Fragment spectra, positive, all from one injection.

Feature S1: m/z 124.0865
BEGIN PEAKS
80.0506;0.04 [C5H6N+ (CH4N2 lost)]
83.0609;0.25 [C4H7N2+ (C2H3N lost)]
107.0579;0.05
124.0866;1.00 [precursor]
END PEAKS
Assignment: The ion is C6H10N3+. tR 12.2 min.

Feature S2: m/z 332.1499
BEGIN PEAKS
105.0331;0.16 [C7H5O+ benzoyl]
149.0598;1.00 [C9H9O2+ (*CCOC(=O)c1ccccc1)]
150.0632;0.11
END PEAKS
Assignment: [M+NH4]+ of C18H18O5: Diethylene glycol dibenzoate, O=C(OCCOCCOC(=O)c1ccccc1)c1ccccc1. Class: Benzene and substituted derivatives. tR 1.6 min.
Possible structures for C18H18O5 [M+NH4]+ (probability): Diethylene glycol dibenzoate, O=C(OCCOCCOC(=O)c1ccccc1)c1ccccc1, p=0.97 | other, p=0.03

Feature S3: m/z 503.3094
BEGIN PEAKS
87.0446;0.07 [C4H7O2+]
89.0609;0.85 [C4H9O2+ (*CCOCCO)]
90.0636;0.05
107.0715;0.03 [C4H11O3+ (*OCCOCCO)]
117.0889;0.03
131.0727;0.03
133.0864;1.00 [C6H13O3+ (*CCOCCOCCO)]
134.0911;0.11
175.0986;0.03
177.1133;0.31 [C8H17O4+ (*CCOCCOCCOCCO)]
178.1171;0.05
181.0494;0.03
221.1384;0.06 [C10H21O5+ (*CCOCCOCCOCCOCCO)]
239.1499;0.03 [C10H23O6+ (*OCCOCCOCCOCCOCCO)]
261.1126;0.03
267.1614;0.03
337.0999;0.02
503.3120;0.02 [precursor]
END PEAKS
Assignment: [M+H]+, C22H46O12, OCCOCCOCCOCCOCCOCCOCCOCCOCCOCCOCCO, undecaethylene glycol [level 2] Stereochemistry is not determined. Compound class: Organooxygen compounds. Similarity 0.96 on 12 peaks. tR 3.2 min.

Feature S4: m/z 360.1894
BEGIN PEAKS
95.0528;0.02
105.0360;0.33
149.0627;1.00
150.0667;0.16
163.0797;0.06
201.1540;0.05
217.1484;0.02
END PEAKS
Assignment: No confident match or formula. tR 6.0 min.

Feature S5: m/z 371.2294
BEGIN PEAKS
89.0600;1.00 [C4H9O2+ (*CCOCCO)]
133.0861;0.69 [C6H13O3+ (*CCOCCOCCO)]
149.0599;0.06 [C9H9O2+]
177.1144;0.14
END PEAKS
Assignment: [M+H]+ of C16H34O9: Octaethylene glycol, OCCOCCOCCOCCOCCOCCOCCOCCO. Class: Organooxygen compounds. tR 2.8 min.
Possible structures for C16H34O9 [M+H]+ (probability): Octaethylene glycol, OCCOCCOCCOCCOCCOCCOCCOCCO, p=0.92 | other, p=0.08

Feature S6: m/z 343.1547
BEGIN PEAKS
105.0335;1.00 [C7H5O+]
106.0396;0.06
125.0594;0.15 [C7H9O2+]
149.0613;0.03
153.0544;0.42 [C8H9O3+]
154.0625;0.29
163.0756;0.99 [C10H11O2+]
164.0788;0.08
170.0580;0.09
185.0818;0.56 [C9H13O4+]
215.0281;0.04
END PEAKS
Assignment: The ion is C20H23O5+. Class: Benzene and substituted derivatives. tR 2.2 min.

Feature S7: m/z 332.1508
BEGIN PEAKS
105.0341;0.19 [C7H5O+ benzoyl]
149.0597;1.00 [C9H9O2+ (*CCOC(=O)c1ccccc1)]
150.0642;0.11
215.0215;0.02
END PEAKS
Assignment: [M+NH4]+ of C18H18O5: Diethylene glycol dibenzoate, O=C(OCCOCCOC(=O)c1ccccc1)c1ccccc1. Class: Benzene and substituted derivatives. tR 1.6 min.
Possible structures for C18H18O5 [M+NH4]+ (probability): Diethylene glycol dibenzoate, O=C(OCCOCCOC(=O)c1ccccc1)c1ccccc1, p=0.97 | other, p=0.03

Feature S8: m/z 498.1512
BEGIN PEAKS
153.0551;0.18 [C8H9O3+]
185.0813;1.00 [C9H13O4+]
186.0842;0.11
209.0810;0.12 [C11H13O4+]
215.0249;0.06
227.0909;0.08
283.1492;0.06
317.0853;0.07
337.1048;0.11
369.1164;0.05
403.0961;0.07
471.1104;0.06
END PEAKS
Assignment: The ion is C19H29N3NaO9S+. Another ion of the same compound would help confirm this. tR 2.5 min.

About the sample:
Species: Homo sapiens
Acquired on: maXis
Preparation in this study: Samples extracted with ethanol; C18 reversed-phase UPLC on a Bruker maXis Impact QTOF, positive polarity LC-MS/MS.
Clinical group: healthy late preterm infant
Material: skin swab
Method: C18 RP-UPLC maXis Impact positive mode
